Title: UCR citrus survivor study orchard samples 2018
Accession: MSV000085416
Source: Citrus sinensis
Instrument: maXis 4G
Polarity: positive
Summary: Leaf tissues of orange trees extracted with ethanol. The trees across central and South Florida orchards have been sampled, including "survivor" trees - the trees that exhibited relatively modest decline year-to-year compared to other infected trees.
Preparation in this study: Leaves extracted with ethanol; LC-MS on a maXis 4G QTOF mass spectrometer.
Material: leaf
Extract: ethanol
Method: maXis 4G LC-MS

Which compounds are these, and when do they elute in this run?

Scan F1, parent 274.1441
172.0766;23
176.0703;29
202.0860;28
209.0832;39
213.0796;20
224.1074;136 (C15H14NO+ (CH6O2 lost))
225.1106;27
226.0863;349 (C14H12NO2+ (C2H8O lost))
226.1195;26
227.0904;22
241.1097;50
256.1337;999 (C16H18NO2+ (H2O lost))
257.1365;157
274.1435;35 (precursor)
Scan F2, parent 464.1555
177.1633;37
195.1744;23
198.0542;34
201.1655;36
213.1862;25
226.0505;34
241.0727;200 (C14H11NO3+•)
242.0773;24
244.0593;42
269.0677;215 (C15H11NO4+•)
270.0730;33
272.0542;85
286.0456;38
287.0783;471 (C15H13NO5+•)
288.0848;76
301.0711;114 (C16H13O6+ (C6H13NO4 lost))
302.1025;999 (C16H16NO5+ (C6H10O5 lost))
303.1060;224
304.1085;29
313.0721;22
427.1074;26
464.1551;739 (precursor)
Scan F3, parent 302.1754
142.0650;227 (C10H8N+ (C8H16O3 lost))
143.0718;59
144.0792;43
156.0809;62 (C11H10N+ (C7H14O3 lost))
180.0803;46
181.0882;297 (C13H11N+•)
182.0932;61
184.1114;76 (C13H14N+ (C5H10O3 lost))
196.1123;169 (C14H14N+ (C4H10O3 lost))
212.1071;120 (C14H14NO+ (C4H10O2 lost))
214.1232;999 (C14H16NO+ (C4H8O2 lost))
215.1257;160
228.1390;54 (C15H18NO+ (C3H6O2 lost))
230.1169;70 (C14H16NO2+ (C4H8O lost))
242.1187;260 (C15H16NO2+ (C3H8O lost))
243.1220;32
256.1706;121 (C17H22NO+ (CH2O2 lost))
257.1754;35
266.1574;57
284.1646;295 (C18H22NO2+ (H2O lost))
285.1676;74
302.1761;116 (precursor)
Scan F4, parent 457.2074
85.0279;179 (C4H5O2+)
95.0840;138
119.0839;117
127.0397;203 (C6H7O3+)
133.1017;307 (C10H13+)
135.1161;121 (C10H15+)
137.0962;179 (C9H13O+)
145.0504;145 (C6H9O4+)
149.0951;309
151.1110;360 (C10H15O+)
152.0703;141
165.1281;170 (C11H17O+)
173.1323;320 (C13H17+)
174.1037;277 (C12H14O+•)
189.1276;768 (C13H17O+)
190.1313;145
191.1433;345 (C13H19O+)
193.1588;293 (C13H21O+)
209.1539;979 (C13H21O2+)
210.1570;173
229.0853;999 (C14H13O3+)
455.1897;196
Scan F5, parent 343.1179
133.0638;13
148.0518;15
153.0168;34
168.0048;11
169.0145;11
181.0129;37 (C8H5O5+ (C11H14O lost))
185.0597;11
256.0739;18
269.0455;13
284.0681;101 (C16H12O5+•)
285.0754;73 (C16H13O5+ (C3H6O lost))
286.0786;22
287.0555;13
299.0940;23
312.0638;83
313.0704;465 (C17H13O6+ (C2H6 lost))
314.0741;91
315.0517;17
327.0854;19 (C18H15O6+ (CH4 lost))
328.0940;70 (C18H16O6+•)
330.0734;124
343.1181;999 (precursor)
Scan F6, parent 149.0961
77.0379;38 (C6H5+ (C4H8O lost))
79.0545;41 (C6H7+ (C4H6O lost))
91.0537;47 (C7H7+ (C3H6O lost))
93.0374;27
93.0684;207
95.0802;22
105.0694;97 (C8H9+ (C2H4O lost))
106.0765;30
108.0562;24
109.0645;72 (C7H9O+ (C3H4 lost))
115.0564;48
116.0621;27
119.0849;27 (C9H11+ (CH2O lost))
121.0649;76 (C8H9O+ (C2H4 lost))
121.1009;325 (C9H13+ (CO lost))
123.0803;31 (C8H11O+ (C2H2 lost))
129.0681;25
131.0836;140
132.0884;38
133.1014;27
134.0717;20
149.0957;999 (precursor)
Scan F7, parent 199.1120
107.0493;27 (C7H7O+ (C7H8 lost))
128.0618;65 (C10H8+•)
129.0693;200 (C10H9+ (C4H6O lost))
131.0502;33 (C9H7O+ (C5H8 lost))
141.0703;53 (C11H9+ (C3H6O lost))
143.0866;44
144.0543;38
145.0649;62 (C10H9O+ (C4H6 lost))
153.0681;35
156.0918;42
157.0652;384 (C11H9O+ (C3H6 lost))
158.0710;122
165.0693;63 (C13H9+ (CH6O lost))
166.0748;44
169.0645;104 (C12H9O+ (C2H6 lost))
170.0728;73 (C12H10O+•)
171.0813;188 (C12H11O+ (C2H4 lost))
171.1172;56 (C13H15+ (CO lost))
183.0811;45 (C13H11O+ (CH4 lost))
184.0882;202 (C13H12O+•)
185.0895;27
199.1117;999 (precursor)
Scan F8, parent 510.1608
145.0277;100 (C9H5O2+)
177.0547;330 (C10H9O3+)
244.0983;119
251.0688;406
252.0715;73
269.0807;61 (C16H13O4+)
276.0457;70
281.0787;781
282.0836;162
287.0778;95
289.0549;93 (C11H13O9+)
299.0891;153
315.0696;81
318.0608;186 (C15H12NO7+ (C8H16O5 lost))
333.0836;544 (C16H15NO7+•)
334.0919;126 (C16H16NO7+ (C7H12O5 lost))
337.0531;83
348.1086;999 (C17H18NO7+ (C6H10O5 lost))
349.1116;253
350.1098;60
492.1581;69
510.1626;620 (precursor)
Scan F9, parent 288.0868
164.0673;24
165.0581;36
189.0550;25
199.0657;19
201.0922;22
216.0656;62 (C12H10NO3+ (C3H4O2 lost))
217.0725;19
227.0573;32
228.0405;29
228.0649;23
229.0870;71 (C14H13O3+ (CHNO2 lost))
230.0447;180 (C12H8NO4+ (C3H6O lost))
231.1014;21
243.0517;66
244.0577;54
245.0664;57
258.0386;173
259.0389;33
273.0134;21
273.0631;866 (C14H11NO5+•)
274.0677;93
288.0866;999 (precursor)
Scan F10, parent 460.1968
119.0498;62 (C8H7O+)
121.0647;168 (C8H9O+)
133.1019;28
135.1176;48 (C10H15+)
145.0494;29
147.0440;472 (C9H7O2+)
148.0487;32
152.1077;68 (C9H14NO+)
175.1469;33
178.0870;41 (C10H12NO2+)
207.0654;56 (C11H11O4+)
229.0872;78
258.0515;34
286.0465;95
298.1448;999 (C18H20NO3+ (C6H10O5 lost))
299.1473;176
301.0705;208 (C16H13O6+ (C8H17NO2 lost))
302.0724;44
313.0728;27
314.1567;34
343.0854;25
460.1984;296 (precursor)
Scan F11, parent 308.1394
116.0495;40
134.0600;999 (C8H8NO+ (C10H10N2O lost))
135.0631;101
175.0863;22
191.0813;44 (C10H11N2O2+ (C8H7N lost))
308.1391;135 (precursor)
Scan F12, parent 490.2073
121.0647;153 (C8H9O+)
127.0394;30
145.0287;156 (C9H5O2+)
177.0548;587 (C10H9O3+)
178.0584;67
207.1395;40
208.0944;32
225.1487;75 (C13H21O3+)
227.1664;31
229.0845;42
243.1624;29
259.0984;196 (C18H13NO+•)
260.1000;45
328.1548;999 (C19H22NO4+ (C6H10O5 lost))
329.0650;44 (C17H13O7+ (C8H19NO2 lost))
329.1586;209
330.1648;29
343.0813;49 (C18H15O7+ (C7H17NO2 lost))
373.0903;57 (C19H17O8+ (C6H15NO lost))
487.2144;32
488.2115;31
490.2085;275 (precursor)
Scan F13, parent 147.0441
91.0544;139 (C7H7+ (C2O2 lost))
92.0594;18
101.1144;12
103.9982;16
105.0704;11
119.0493;278 (C8H7O+ (CO lost))
120.0478;17
121.0695;19
147.0437;999 (precursor)
Scan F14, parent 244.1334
131.0483;21
134.0600;147 (C8H8NO+ (C7H10O lost))
160.0763;40
188.0705;999 (C11H10NO2+ (C4H8 lost))
189.0733;135
244.1340;421 (precursor)
Scan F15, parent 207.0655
89.0385;30
91.0537;195 (C7H7+ (C4H4O4 lost))
119.0493;408 (C8H7O+ (C3H4O3 lost))
120.0513;33
121.0258;32
132.0216;36
147.0161;38
147.0435;432 (C9H7O2+ (C2H4O2 lost))
148.0465;70
149.0232;72 (C8H5O3+ (C3H6O lost))
150.0920;26
151.0379;25
157.0403;122
163.0393;44 (C9H7O3+ (C2H4O lost))
164.0430;58
175.0397;917 (C10H7O3+ (CH4O lost))
176.0377;31
177.0593;27
179.0734;62
180.0775;33
189.0555;38 (C11H9O3+ (H2O lost))
207.0657;999 (precursor)
Scan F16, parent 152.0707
93.0703;37
109.1033;39
116.0501;36
121.0650;37
123.1122;25
128.0157;39
134.0336;75
134.0597;999 (C8H8NO+ (H2O lost))
135.0766;61
136.0431;29
138.0560;29
152.0722;335 (precursor)
Scan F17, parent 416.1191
85.0288;126 (C4H5O2+)
87.0073;80 (C3H3O3+)
93.0690;68 (C7H9+)
97.0268;52
109.0278;165 (C6H5O2+)
121.1017;67 (C9H13+)
127.0392;189 (C6H7O3+)
136.0390;546 (C7H6NO2+)
145.0496;103 (C6H9O4+)
151.1114;56 (C10H15O+)
159.0294;79 (C6H7O5+)
168.0658;999 (C8H10NO3+)
169.0684;57
231.0496;60 (C9H11O7+ (C8H11NO4 lost))
256.1333;107
257.2096;73
348.0688;52
380.1009;66
384.0895;62
398.1086;70 (C17H20NO10+ (H2O lost))
414.2217;80
416.1170;666 (precursor)
Scan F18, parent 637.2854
85.0292;45 (C4H5O2+)
95.0473;69
107.0858;56 (C8H11+)
145.1013;67 (C11H13+)
147.1170;61 (C11H15+)
151.1105;49
161.0596;126 (C10H9O2+)
161.1316;54 (C12H17+)
177.0564;60
205.0540;46
207.0653;51 (C11H11O4+)
353.1748;53 (C22H25O4+)
371.1902;169 (C15H31O10+)
397.2057;126 (C17H33O10+)
415.2126;651 (C24H31O6+)
416.2133;135
439.2113;78 (C26H31O6+ (C6H14O7 lost))
457.2212;187 (C26H33O7+ (C6H12O6 lost))
475.2336;999 (C26H35O8+ (C6H10O5 lost))
476.2356;264
477.2355;53
635.2050;57
Scan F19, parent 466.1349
81.0714;21
127.0372;27
145.0514;35
201.1634;51 (C15H21+)
215.0573;80
219.1776;31
243.0532;161 (C13H9NO4+•)
244.0535;24
271.0486;189 (C14H9NO5+•)
272.0526;28
288.0500;42 (C14H10NO6+ (C7H14O5 lost))
289.0583;295 (C14H11NO6+•)
290.0563;63
301.0754;23
302.0963;25
303.0850;23
304.0823;999 (C15H14NO6+ (C6H10O5 lost))
305.0846;187
306.0888;34
466.1351;785 (precursor)
Scan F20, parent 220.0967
81.0687;32
105.0692;17
107.0827;20
130.0648;29 (C9H8N+ (C3H6O3 lost))
131.0735;33
147.1129;19
158.0611;29 (C10H8NO+ (C2H6O2 lost))
159.0684;503 (C10H9NO+•)
159.1231;16
160.0714;92
161.1341;24
162.0555;61 (C9H8NO2+ (C3H6O lost))
173.0583;29
176.0696;54
186.0545;24 (C11H8NO2+ (CH6O lost))
187.0623;123 (C11H9NO2+•)
190.0483;22
203.1695;16
204.0664;26 (C11H10NO3+ (CH4 lost))
205.0728;120 (C11H11NO3+•)
206.0773;19
220.0967;999 (precursor)
Scan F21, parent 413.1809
93.0688;212
107.0835;157
125.0585;359
133.1017;178 (C10H13+)
135.1210;182
141.0677;120
143.0692;484
150.0935;206
159.1168;157 (C12H15+)
163.1118;147 (C11H15O+)
173.0958;637 (C12H13O+)
177.1267;202 (C12H17O+)
187.1127;494 (C13H15O+)
191.1066;174 (C12H15O2+)
205.1224;772 (C13H17O2+)
206.1241;166
209.1180;229 (C12H17O3+)
215.1063;564 (C14H15O2+ (C6H14O7 lost))
233.1175;999 (C14H17O3+ (C6H12O6 lost))
251.1262;362
377.1476;125
413.1839;431 (precursor)
Scan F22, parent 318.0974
183.0717;18
198.0917;22
214.0494;71 (C12H8NO3+ (C4H8O3 lost))
242.0447;119 (C13H8NO4+ (C3H8O2 lost))
246.0395;288 (C12H8NO5+ (C4H8O lost))
247.0416;26
258.0769;16
259.0990;16
260.0554;104 (C13H10NO5+ (C3H6O lost))
282.1471;21
285.0653;21
288.0508;341 (C14H10NO6+ (C2H6 lost))
289.0543;41
303.0736;763 (C15H13NO6+•)
304.0771;116
318.0980;999 (precursor)
Scan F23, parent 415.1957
85.0284;72 (C4H5O2+)
93.0694;193 (C7H9+)
107.0852;38
109.0285;52 (C6H5O2+)
111.0444;63 (C6H7O2+)
119.0852;566 (C9H11+)
120.0868;47
121.1011;999 (C9H13+)
122.1054;106
127.0378;106
129.0543;72 (C6H9O3+)
131.0862;49 (C10H11+)
145.0511;76
149.0960;900 (C10H13O+)
150.1003;135
165.0900;48
167.1070;688 (C10H15O2+)
168.1081;38
283.1570;103
293.1399;158
311.1505;543
312.1541;103
Scan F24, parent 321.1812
86.0966;350 (C5H12N+)
120.0815;610 (C8H10N+)
121.0835;62
128.1075;590 (C7H14NO+ (C10H11NO3 lost))
129.1108;69
149.0574;23
156.1018;304 (C8H14NO2+ (C9H11NO2 lost))
157.1081;31
166.0866;999 (C9H12NO2+ (C8H13NO2 lost))
167.0905;121
259.0931;26
281.0815;122
Scan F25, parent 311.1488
79.0549;57 (C6H7+)
81.0328;79 (C5H5O+)
85.0282;67 (C4H5O2+)
91.0533;44 (C7H7+)
93.0699;260 (C7H9+)
94.0737;49
97.0272;45
105.0699;79 (C8H9+)
107.0841;54
109.0279;51 (C6H5O2+)
119.0847;57 (C9H11+ (C7H12O6 lost))
121.1012;999 (C9H13+ (C7H10O6 lost))
122.1059;72
127.0382;75 (C6H7O3+ (C10H16O3 lost))
131.0840;48
139.1115;72 (C9H15O+ (C7H8O5 lost))
149.0963;607 (C10H13O+ (C6H10O5 lost))
150.0990;85
167.1057;206
293.1392;220 (C16H21O5+ (H2O lost))
294.1386;31
311.1480;128 (precursor)

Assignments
F1 (274.1441): C16H20NO3+; most likely C16H19NO3 as [M+H]+. No structure assigned. Class: Quinolines and derivatives. (p = 0.99). RT = 4.4 min.
Chance of each structure for C16H19NO3 [M+H]+: COc1c(C=CC(C)(C)O)c(=O)n(C)c2ccccc12: 0.45; something else: 0.55
F2 (464.1555): C22H26NO10+; most likely C22H25NO10 as [M+H]+. No structure assigned. Class: Quinolines and derivatives. (p = 0.96). RT = 3.1 min
F3 (302.1754): C18H24NO3+; most likely C18H23NO3 as [M+H]+. No structure assigned. Class: Indoles and derivatives. RT = 4.5 min
F4 (457.2074): C22H33O10+; most likely C22H32O10 as [M+H]+. No structure assigned. (p = 0.93). RT = 3.0 min.
Chance of each structure for C22H32O10 [M+H]+: CC1=CC(=O)CC(C)(C)C1C=CC(C)OC1OC(COC(=O)CC(=O)O)C(O)C(O)C1O (in silico): 0.19; something else: 0.81
F5 (343.1179): Level 3: C19H18O6 | [M+H]+ | 6-Demethoxytangeretin or isomer | COc1ccc(-c2cc(=O)c3c(OC)cc(OC)c(OC)c3o2)cc1. Belongs to Phenylpropanoids and polyketides / Flavonoids. RT = 5.0 min
F6 (149.0961): Composition C10H13O+; not identified further. RT = 3.1 min
F7 (199.1120): Composition C14H15O+; not identified further. RT = 4.6 min
F8 (510.1608): C23H28NO12+; most likely C23H27NO12 as [M+H]+. No structure assigned. Class: Quinolines and derivatives. (p = 0.92). RT = 3.1 min
F9 (288.0868): C15H14NO5+; most likely C15H13NO5 as [M+H]+. No structure assigned. (p = 0.94). RT = 3.6 min
F10 (460.1968): C24H30NO8+; most likely C24H29NO8 as [M+H]+. No structure assigned. Class: Cinnamic acids and derivatives. RT = 2.6 min.
Chance of each structure for C24H29NO8 [M+H]+: CN(CCc1ccc(OC2OC(CO)C(O)C(O)C2O)cc1)C(=O)C=Cc1ccc(O)cc1 (in silico): 0.19; something else: 0.81
F11 (308.1394): C18H18N3O2+; most likely C18H17N3O2 as [M+H]+. No structure assigned. RT = 4.7 min.
Chance of each structure for C18H17N3O2 [M+H]+: CNc1ccccc1C(=O)NCC(=O)c1c[nH]c2ccccc12 (in silico): 0.14; Anitrazafen, COc1ccc(-c2nnc(C)nc2-c2ccc(OC)cc2)cc1: 0.06; something else: 0.80
F12 (490.2073): C25H32NO9+; most likely C25H31NO9 as [M+H]+. No structure assigned. (p = 0.96). RT = 2.6 min
F13 (147.0441): Composition C9H7O2+; not identified further. RT = 2.9 min
F14 (244.1334): C15H18NO2+; most likely C15H17NO2 as [M+H]+. No structure assigned. Class: Quinolines and derivatives. RT = 4.8 min.
Chance of each structure for C15H17NO2 [M+H]+: Cn1c(=O)c2c(c3ccccc31)OC(C)(C)CC2: 0.20; something else: 0.80
F15 (207.0655): Composition C11H11O4+; not identified further. Class: Cinnamic acids and derivatives. May be an in-source fragment. (p = 1.00). RT = 3.3 min
F16 (152.0707): C8H10NO2+; most likely C8H9NO2 as [M+H]+. No structure assigned. RT = 2.8 min.
Chance of each structure for C8H9NO2 [M+H]+: N-Methylanthranilic Acid, CNc1ccccc1C(=O)O: 0.12; 2-Amino-3-methylbenzoic acid, Cc1cccc(C(=O)O)c1N: 0.04; something else: 0.84
F17 (416.1191): Composition C17H22NO11+; not identified further. (p = 0.99). RT = 2.6 min
F18 (637.2854): C32H45O13+; most likely C32H44O13 as [M+H]+. No structure assigned. RT = 4.3 min
F19 (466.1349): C21H24NO11+; most likely C21H23NO11 as [M+H]+. No structure assigned. Class: Quinolines and derivatives. (p = 0.97). RT = 3.2 min
F20 (220.0967): Composition C12H14NO3+; not identified further. RT = 3.8 min
F21 (413.1809): Composition C20H29O9+; not identified further. RT = 3.8 min
F22 (318.0974): Composition C16H16NO6+; not identified further. RT = 3.7 min
F23 (415.1957): Composition C20H31O9+; not identified further. (p = 0.99). RT = 3.1 min
F24 (321.1812): C17H25N2O4+; most likely C17H24N2O4 as [M+H]+. No structure assigned. Class: Carboxylic acids and derivatives. (p = 0.99). RT = 3.4 min.
Chance of each structure for C17H24N2O4 [M+H]+: CC(=O)NC(CC(C)C)C(=O)NC(Cc1ccccc1)C(=O)O: 0.20; CCC(C)C(NC(C)=O)C(=O)NC(Cc1ccccc1)C(=O)O (in silico): 0.16; something else: 0.64
F25 (311.1488): Composition C16H23O6+; not identified further. (p = 1.00). RT = 3.1 min
